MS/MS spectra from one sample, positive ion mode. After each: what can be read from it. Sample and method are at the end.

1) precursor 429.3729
strong (>30%): 165.091 [C10H13O2+] 429.373 [C29H49O2+ (precursor)]
medium (5-30%): 163.112 [C11H15O+] 57.071 [C4H9+] 149.096 [C10H13O+] 71.086 [C5H11+] 191.107 [C12H15O2+] 205.122 [C13H17O2+] 177.091 [C11H13O2+] 137.096 [C9H13O+] 81.071 [C6H9+] 219.138 [C14H19O2+] 95.086 [C7H11+] 175.112 [C12H15O+] 107.086 [C8H11+] 85.102 [C6H13+] 109.101 [C8H13+]
weak (<5%): 69.071 [C5H9+] 67.055 201.128 121.101 135.081 83.086 401.342 119.086 159.117 187.112 55.055
Call: Ion formula C29H49O2+; adduct and structure open. Energy setting: 27.5.
Candidates, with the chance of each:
Cc1c(C)c2c(c(C)c1O)C=CC(C)(CCCC(C)CCCC(C)CCCC(C)C)O2 as [M+H]+: 12%
Tocopherylquinone, CC1=C(C)C(=O)C(CCC(C)(O)CCCC(C)CCCC(C)CCCC(C)C)=C(C)C1=O as [M+H-H2O]+: 9%
Cc1c(C)c2c(c(C)c1O)CCC(C)(CCCC(C)CCCC(C)CCCC(C)(C)O)O2 as [M+H-H2O]+: 4%
13-hydroxy-alpha-tocopherol, Cc1c(C)c2c(c(C)c1O)CCC(C)(CCCC(C)CCCC(C)CCCC(C)CO)O2 as [M+H-H2O]+: 3%
not listed: 72%

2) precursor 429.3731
strong (>30%): 429.372 [C29H49O2+ (precursor)] 411.362 [C29H47O+] 95.086 [C7H11+]
medium (5-30%): 69.071 [C5H9+] 81.071 [C6H9+] 105.070 [C8H9+] 57.071 [C4H9+] 175.112 [C12H15O+] 71.086 [C5H11+] 165.091 [C10H13O2+] 93.070 [C7H9+] 109.102 [C8H13+] 55.055 [C4H7+] 107.086 [C8H11+] 119.086 [C9H11+] 67.055 [C5H7+] 157.101 [C12H13+] 149.096 [C10H13O+] 133.101 [C10H13+] 121.101 [C9H13+] 147.117 [C11H15+] 145.101 [C11H13+] 159.117 [C12H15+] 85.102 [C6H13+] 83.086 [C6H11+] 97.102 [C7H13+] 393.352 [C29H45+] 250.108
Call: C29H49O2+; most likely C29H48O2 as [M+H]+. No structure assigned. Likely class: Steroids and steroid derivatives. Energy setting: 27.5.
Candidates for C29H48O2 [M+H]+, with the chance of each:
CCC(CCC(C)C1CCC2C3C(=O)C=C4CC(O)CCC4(C)C3CCC12C)C(C)C: 46%
Stigmastane-3,6-dione, CCC(CCC(C)C1CCC2C3CC(=O)C4CC(=O)CCC4(C)C3CCC12C)C(C)C: 8%
CCC(CCC(C)C1CCC2C3C(C=O)=C4CC(O)CCC4(C)C3CCC12C)C(C)C: 4%
CCC(CCC(C)C1CCC2C3C(=O)C(=O)C4CCCCC4(C)C3CCC12C)C(C)C: 3%
not listed: 39%

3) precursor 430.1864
strong (>30%): 250.108 [C13H16NO4+] 164.071 [C9H10NO2+] 87.045 [C4H7O2+]
medium (5-30%): 121.065 [C8H9O+] 356.149 [C20H22NO5+]
weak (<5%): 236.092 150.055 93.071 112.113 251.113 103.055
Call: Best ion formula, uncertain: C23H28NO7+. Likely class: Benzene and substituted derivatives. Energy setting: 27.5.

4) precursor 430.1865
strong (>30%): 250.108 [C13H16NO4+] 164.071 [C9H10NO2+] 87.045 [C4H7O2+]
medium (5-30%): 121.065 [C8H9O+] 356.150 [C20H22NO5+]
weak (<5%): 150.055 [C8H8NO2+] 236.092 430.186 [C23H28NO7+ (precursor)] 251.113
Call: Best ion formula, uncertain: C23H28NO7+. Likely class: Benzene and substituted derivatives. Energy setting: 27.5.

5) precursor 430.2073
strong (>30%): 215.107 [C14H15O2+] 205.123 [C13H17O2+] 173.096 [C12H13O+] 187.112 [C13H15O+] 145.101 [C11H13+] 121.065 [C8H9O+] 233.117 [C14H17O3+] 159.117 [C12H15+] 99.045 [C5H7O2+]
medium (5-30%): 250.107 [C13H16NO4+] 93.071 [C7H9+] 164.071 [C9H10NO2+] 105.070 [C8H9+] 79.055 [C6H7+] 91.055 [C7H7+] 87.045 [C4H7O2+] 131.086 [C10H11+] 251.129 [C14H19O4+] 159.081 [C11H11O+] 107.086 [C8H11+] 112.113 158.073 197.097 [C14H13O+] 169.102 [C13H13+] 145.065 [C10H9O+] 117.070 [C9H9+] 84.081 103.055 [C8H7+]
Call: Ion formula C20H32NO9+; adduct and structure open. Energy setting: 27.5.

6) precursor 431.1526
strong (>30%): 431.153 [C17H28NaO11+ (precursor)]
medium (5-30%): 251.089 [C11H16NaO5+]
weak (<5%): 203.052 [C6H12NaO6+] 269.100 [C11H18NaO6+] 85.029 [C4H5O2+] 251.064
Call: C17H28NaO11+; most likely C17H28O11 as [M+Na]+. No structure assigned. Likely class: Prenol lipids. Energy setting: 27.5.

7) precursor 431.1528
strong (>30%): 431.153 [C17H28NaO11+ (precursor)]
medium (5-30%): 251.089 [C11H16NaO5+]
weak (<5%): 203.053 [C6H12NaO6+] 269.100 [C11H18NaO6+] 121.065 [C8H9O+] 233.079 [C11H14NaO4+] 85.030 [C4H5O2+] 237.291
Call: C17H28NaO11+; most likely C17H28O11 as [M+Na]+. No structure assigned. Likely class: Prenol lipids. Energy setting: 27.5.

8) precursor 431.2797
strong (>30%): 121.065 [C8H9O+]
medium (5-30%): 93.070 [C7H9+] 103.055 [C8H7+] 91.055 [C7H7+]
Call: Best ion formula, uncertain: C26H39O5+. Energy setting: 27.5.

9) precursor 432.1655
strong (>30%): 432.166 [C22H26NO8+ (precursor)] 121.065 [C8H9O+] 250.108 [C13H16NO4+] 294.097 [C14H16NO6+]
medium (5-30%): 248.092 [C13H14NO4+] 93.071 [C7H9+] 178.086 [C10H12NO2+] 103.055 [C8H7+] 220.097 [C12H14NO3+] 234.076 [C12H12NO4+] 91.055 [C7H7+] 146.060 [C9H8NO+] 372.144 [C20H22NO6+] 268.118 [C13H18NO5+] 276.087 [C14H14NO5+] 218.081 [C12H12NO3+] 216.066 [C12H10NO3+]
weak (<5%): 222.112 [C12H16NO3+] 404.170 188.070 [C11H10NO2+] 190.086 [C11H12NO2+] 53.040 [C4H5+] 262.071 [C13H12NO5+] 252.087 [C12H14NO5+] 400.139 [C21H22NO7+] 130.065 [C9H8N+] 79.055 [C6H7+] 236.092 [C12H14NO4+]
Call: C22H26NO8+; most likely C22H25NO8 as [M+H]+. No structure assigned. Energy setting: 27.5.

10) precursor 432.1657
strong (>30%): 121.065 [C8H9O+] 432.166 [C22H26NO8+ (precursor)] 280.082 [C13H14NO6+] 194.081 [C10H12NO3+] 192.066 [C10H10NO3+]
medium (5-30%): 220.061 [C11H10NO4+] 93.071 [C7H9+] 103.055 [C8H7+] 91.055 [C7H7+] 160.039 [C9H6NO2+] 238.071 [C11H12NO5+] 162.055 [C9H8NO2+] 294.097 [C14H16NO6+] 252.087 [C12H14NO5+] 312.108 [C14H18NO7+] 178.050 [C9H8NO3+] 236.092 [C12H14NO4+]
weak (<5%): 95.050 [C6H7O+] 176.071 [C10H10NO2+] 53.040 134.060 144.045 268.118 132.044 206.045 105.045
Call: Ion formula C22H26NO8+; adduct and structure open. Energy setting: 27.5.

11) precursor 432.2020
strong (>30%): 432.202 [C23H30NO7+ (precursor)] 250.071 [C12H12NO5+]
medium (5-30%): 87.045 [C4H7O2+] 336.108 [C16H18NO7+] 346.165 [C19H24NO5+] 164.071 [C9H10NO2+] 206.081 [C11H12NO3+]
weak (<5%): 134.060 [C8H8NO+] 314.139 [C18H20NO4+] 332.150 [C18H22NO5+] 222.077 [C11H12NO4+] 190.050 [C10H8NO3+] 218.044 [C11H8NO4+] 204.066 [C11H10NO3+] 234.076 [C12H12NO4+] 236.055 [C11H10NO5+] 296.129 [C18H18NO3+] 328.154 176.071 [C10H10NO2+] 81.071 106.066 118.066 120.081 220.061 232.061 246.076 252.086 208.061
Call: Best ion formula, uncertain: C23H30NO7+. Energy setting: 27.5.

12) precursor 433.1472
strong (>30%): 271.094 [C14H16NaO4+] 433.148 [C20H26NaO9+ (precursor)]
medium (5-30%): 185.042 [C6H10NaO5+] 253.090 252.087 121.065 [C8H9O+] 415.137 [C20H24NaO8+] 164.071 252.114 251.111 87.045 [C4H7O2+] 165.074 253.116 387.142 [C19H24NaO7+]
weak (<5%): 190.087 122.068 359.132 191.090 166.077 81.071 222.076 223.080 239.074 91.055 250.108 415.190 85.029 88.048
Call: C20H26NaO9+; most likely C20H26O9 as [M+Na]+. No structure assigned. Energy setting: 27.5.

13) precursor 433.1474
strong (>30%): 433.147 [C20H26NaO9+ (precursor)] 271.094 [C14H16NaO4+]
medium (5-30%): 415.137 [C20H24NaO8+] 253.090 387.142 [C19H24NaO7+] 252.087 185.042 [C6H10NaO5+] 121.065 [C8H9O+]
weak (<5%): 190.086 93.070 97.029 359.132 191.090 222.077 164.071 91.055 122.068 165.074 223.080 252.114 81.071 251.111
Call: C20H26NaO9+; most likely C20H26O9 as [M+Na]+. No structure assigned. Energy setting: 27.5.

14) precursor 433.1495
strong (>30%): 151.075 [C9H11O2+] 91.055 [C7H7+]
medium (5-30%): 119.049 [C8H7O+] 271.060 [C15H11O5+] 181.050 [C9H9O4+]
weak (<5%): 223.061 95.050 137.060 385.112 136.052 65.039 433.146 [C22H25O9+ (precursor)]
Call: Ion formula C22H25O9+; adduct and structure open. Energy setting: 27.5.

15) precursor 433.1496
strong (>30%): 151.076 [C9H11O2+] 91.055 [C7H7+]
medium (5-30%): 119.049 [C8H7O+] 271.060 [C15H11O5+] 181.049 [C9H9O4+]
weak (<5%): 136.052 137.060 223.060 95.050 385.113
Call: Ion formula C22H25O9+; adduct and structure open. Energy setting: 27.5.

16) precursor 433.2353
strong (>30%): 98.985 [H4O4P+] 261.221 [C18H29O+] 335.258 [C21H35O3+] 81.071 [C6H9+] 67.055 [C5H7+] 93.070 [C7H9+] 271.060 95.086 [C7H11+] 107.086 [C8H11+] 79.055 [C6H7+]
medium (5-30%): 155.010 [C3H8O5P+] 121.102 [C9H13+] 243.211 [C18H27+] 91.055 [C7H7+] 135.117 [C10H15+] 105.070 [C8H9+] 109.101 [C8H13+] 149.133 [C11H17+] 173.021 [C3H10O6P+] 133.101 [C10H13+] 145.102 [C11H13+] 119.086 [C9H11+] 131.086 [C10H11+] 55.055 [C4H7+] 69.071 [C5H9+] 415.226 [C21H36O6P+] 147.117 [C11H15+] 163.148 [C12H19+]
Call: C21H38O7P+; most likely C21H37O7P as [M+H]+. No structure assigned. Likely class: Glycerophospholipids. Energy setting: 27.5.

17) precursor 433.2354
strong (>30%): 335.258 [C21H35O3+] 98.985 [H4O4P+] 81.071 [C6H9+] 261.221 [C18H29O+] 67.055 [C5H7+] 95.086 [C7H11+] 93.070 [C7H9+]
medium (5-30%): 79.055 [C6H7+] 107.086 [C8H11+] 109.102 [C8H13+] 121.102 [C9H13+] 135.117 [C10H15+] 243.211 [C18H27+] 91.055 [C7H7+] 105.070 [C8H9+] 119.086 [C9H11+] 173.021 [C3H10O6P+] 149.133 [C11H17+] 55.055 [C4H7+] 155.010 [C3H8O5P+] 131.086 [C10H11+] 57.034 [C3H5O+] 145.102 [C11H13+] 133.101 [C10H13+] 69.071 [C5H9+] 123.117 [C9H15+] 173.133 [C13H17+] 159.117 [C12H15+]
Call: C21H38O7P+; most likely C21H37O7P as [M+H]+. No structure assigned. Likely class: Glycerophospholipids. Energy setting: 27.5.

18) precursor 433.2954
strong (>30%): 121.065 [C8H9O+]
medium (5-30%): 93.071 [C7H9+] 91.055 [C7H7+] 103.055 [C8H7+]
Call: Best ion formula, uncertain: C26H41O5+. Energy setting: 27.5.

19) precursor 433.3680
strong (>30%): 155.070 [C8H11O3+]
medium (5-30%): 69.071 [C5H9+] 125.060 [C7H9O2+] 57.071 [C4H9+]
weak (<5%): 83.086 [C6H11+] 97.102 [C7H13+] 55.055 [C4H7+] 71.086 111.117 113.060 415.360
Call: Best ion formula, uncertain: C28H49O3+. Energy setting: 27.5.

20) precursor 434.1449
strong (>30%): 434.145 [C21H24NO9+ (precursor)] 137.060 [C8H9O2+] 194.081 [C10H12NO3+] 91.055 [C7H7+] 280.082 [C13H14NO6+] 119.049 [C8H7O+] 192.066 [C10H10NO3+]
medium (5-30%): 298.092 [C13H16NO7+] 162.055 [C9H8NO2+] 238.071 [C11H12NO5+] 220.061 [C11H10NO4+] 178.050 [C9H8NO3+] 160.039 [C9H6NO2+] 236.092 [C12H14NO4+] 165.055 [C9H9O3+] 272.064 254.103 [C12H16NO5+] 206.045 [C10H8NO4+] 134.060 [C8H8NO+] 65.039 [C5H5+] 176.071 [C10H10NO2+]
weak (<5%): 166.059 144.045 [C9H6NO+] 271.060 109.065 180.065 106.066 138.063
Call: Best ion formula, uncertain: C21H24NO9+. Energy setting: 27.5.

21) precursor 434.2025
strong (>30%): 85.029 [C4H5O2+] 222.113 [C12H16NO3+] 266.103 97.029 [C5H5O2+] 145.050 [C6H9O4+] 73.029 [C3H5O2+] 137.060 [C8H9O2+] 91.055 [C7H7+] 121.065 [C8H9O+] 115.039 [C5H7O3+] 57.034 [C3H5O+]
medium (5-30%): 178.087 [C10H12NO2+] 69.034 [C4H5O+] 127.039 [C6H7O3+] 163.060 [C6H11O5+] 220.097 [C12H14NO3+] 282.097 238.108 [C12H16NO4+] 146.060 105.070 [C8H9+] 119.050 [C8H7O+] 236.092 [C12H14NO4+] 61.029 [C2H5O2+] 133.049 [C5H9O4+] 248.092 285.134 [C14H21O6+] 81.034 [C5H5O+] 206.082 [C11H12NO3+]
Call: Ion formula C19H32NO10+; adduct and structure open. Likely class: Organooxygen compounds. Energy setting: 27.5.

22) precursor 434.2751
strong (>30%): 219.175 [C15H23O+] 133.101 [C10H13+] 167.143 [C11H19O+] 143.107 [C8H15O2+] 105.070 [C8H9+] 125.096 [C8H13O+] 71.050 [C4H7O+] 107.086 [C8H11+]
medium (5-30%): 81.071 [C6H9+] 95.086 [C7H11+] 149.133 [C11H17+] 93.070 [C7H9+] 237.185 [C15H25O2+] 147.117 [C11H15+] 109.102 [C8H13+] 121.101 [C9H13+] 201.164 [C15H21+] 79.055 [C6H7+] 91.055 [C7H7+] 159.117 [C12H15+] 119.086 [C9H11+] 55.055 [C4H7+] 131.086 [C10H11+] 145.101 [C11H13+] 83.086 [C6H11+] 69.071 [C5H9+] 161.132 [C12H17+] 123.117 [C9H15+]
Call: C21H40NO8+; most likely C21H36O8 as [M+NH4]+. No structure assigned. Energy setting: 27.5.

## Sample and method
Species named by the depositors: Osmanthus fragrans
Acquired on: Q Exactive
Study: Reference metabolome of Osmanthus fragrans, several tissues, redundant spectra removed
